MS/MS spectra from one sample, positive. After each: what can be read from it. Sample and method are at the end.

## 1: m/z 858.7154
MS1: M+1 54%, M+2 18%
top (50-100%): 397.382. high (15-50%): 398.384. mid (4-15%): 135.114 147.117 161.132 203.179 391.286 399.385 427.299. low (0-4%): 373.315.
Sitoindoside II, CCCCCCCCC=CCCCCCCCC(=O)OCC1OC(OC2CCC3(C)C(=CCC4C3CCC3(C)C(C(C)CCC(CC)C(C)C)CCC43)C2)C(O)C(O)C1O or a close isomer (C53H92O7, [M+NH4]+). Likely class: Steroids and steroid derivatives. Confidence 0.95. RT 6.2 min. Energy setting: 20.
Fragment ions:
- m/z 147.117 C11H15+
- m/z 161.132 C12H17+
- m/z 203.179 C15H23+
- m/z 391.286 C24H39O4+
- m/z 397.382 C29H49+
- m/z 427.299 C31H39O+
Possible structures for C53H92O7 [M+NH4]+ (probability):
- Sitoindoside II, CCCCCCCCC=CCCCCCCCC(=O)OCC1OC(OC2CCC3(C)C(=CCC4C3CCC3(C)C(C(C)CCC(CC)C(C)C)CCC43)C2)C(O)C(O)C1O: 0.42
- other: 0.58

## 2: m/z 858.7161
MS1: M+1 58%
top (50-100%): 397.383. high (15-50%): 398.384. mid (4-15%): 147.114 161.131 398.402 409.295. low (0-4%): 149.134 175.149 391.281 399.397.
Level 3: C53H92O7 | [M+NH4]+ | *OCC1OC(OC2CCC3(C)C(=CCC4C3CCC3(C)C(C(C)CCC(CC)C(C)C)CCC43)C2)C(O)C(O)C1O with * = one 18:1 acyl chain or isomer. RT 6.3 min. Energy setting: 20.
Fragment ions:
- m/z 175.149 C13H19+
- m/z 391.281 C24H39O4+
- m/z 397.383 C29H49+

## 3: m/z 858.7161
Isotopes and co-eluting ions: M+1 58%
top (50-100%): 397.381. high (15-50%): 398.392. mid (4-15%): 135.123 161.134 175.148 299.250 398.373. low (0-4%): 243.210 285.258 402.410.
Sitoindoside II, CCCCCCCCC=CCCCCCCCC(=O)OCC1OC(OC2CCC3(C)C(=CCC4C3CCC3(C)C(C(C)CCC(CC)C(C)C)CCC43)C2)C(O)C(O)C1O or a close isomer (C53H92O7, [M+NH4]+). Confidence 0.94. RT 6.3 min. Energy setting: 20.
Fragment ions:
- m/z 175.148 C13H19+
- m/z 397.381 C29H49+
Possible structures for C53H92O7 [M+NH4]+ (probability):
- Sitoindoside II, CCCCCCCCC=CCCCCCCCC(=O)OCC1OC(OC2CCC3(C)C(=CCC4C3CCC3(C)C(C(C)CCC(CC)C(C)C)CCC43)C2)C(O)C(O)C1O: 0.39
- other: 0.61

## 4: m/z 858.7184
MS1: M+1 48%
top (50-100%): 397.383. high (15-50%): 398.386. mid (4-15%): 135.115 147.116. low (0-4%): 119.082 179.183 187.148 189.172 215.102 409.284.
Sitoindoside II, CCCCCCCCC=CCCCCCCCC(=O)OCC1OC(OC2CCC3(C)C(=CCC4C3CCC3(C)C(C(C)CCC(CC)C(C)C)CCC43)C2)C(O)C(O)C1O or a close isomer (C53H92O7, [M+NH4]+). Confidence 0.95. RT 6.3 min. Energy setting: 20.
Fragment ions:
- m/z 147.116 C11H15+
- m/z 397.383 C29H49+
Possible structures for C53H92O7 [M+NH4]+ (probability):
- Sitoindoside II, CCCCCCCCC=CCCCCCCCC(=O)OCC1OC(OC2CCC3(C)C(=CCC4C3CCC3(C)C(C(C)CCC(CC)C(C)C)CCC43)C2)C(O)C(O)C1O: 0.40
- other: 0.60

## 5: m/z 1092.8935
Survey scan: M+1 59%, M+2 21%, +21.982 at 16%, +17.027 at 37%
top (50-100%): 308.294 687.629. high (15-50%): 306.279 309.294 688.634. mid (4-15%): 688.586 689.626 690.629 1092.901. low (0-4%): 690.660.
Not annotated. RT 7.5 min. Energy setting: 20.

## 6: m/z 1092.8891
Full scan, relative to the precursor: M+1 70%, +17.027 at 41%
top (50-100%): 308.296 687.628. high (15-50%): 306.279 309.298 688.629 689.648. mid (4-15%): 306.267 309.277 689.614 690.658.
Unknown. RT 7.5 min. Energy setting: 20.

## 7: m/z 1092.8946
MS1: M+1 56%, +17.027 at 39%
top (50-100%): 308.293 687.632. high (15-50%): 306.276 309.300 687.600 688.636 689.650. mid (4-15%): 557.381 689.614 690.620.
Not annotated. RT 7.5 min. Energy setting: 20.

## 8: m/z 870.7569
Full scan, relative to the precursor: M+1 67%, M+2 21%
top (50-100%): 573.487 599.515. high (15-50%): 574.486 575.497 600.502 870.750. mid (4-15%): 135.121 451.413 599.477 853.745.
Composition C55H100NO6+; not identified further. Confidence 0.90. RT 7.9 min. Energy setting: 20.
Fragment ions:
- m/z 451.413 C29H55O3+
- m/z 573.487 C37H65O4+
- m/z 574.486 C36H64NO4+
- m/z 600.502 C38H66NO4+
- m/z 870.750 C55H100NO6+ precursor

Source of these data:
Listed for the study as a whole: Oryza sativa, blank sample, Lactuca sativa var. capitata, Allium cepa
Mass spectrometer: Waters Xevo G2 Q-Tof
Sample metadata: organism: Allium cepa; tissue: bulb
Title: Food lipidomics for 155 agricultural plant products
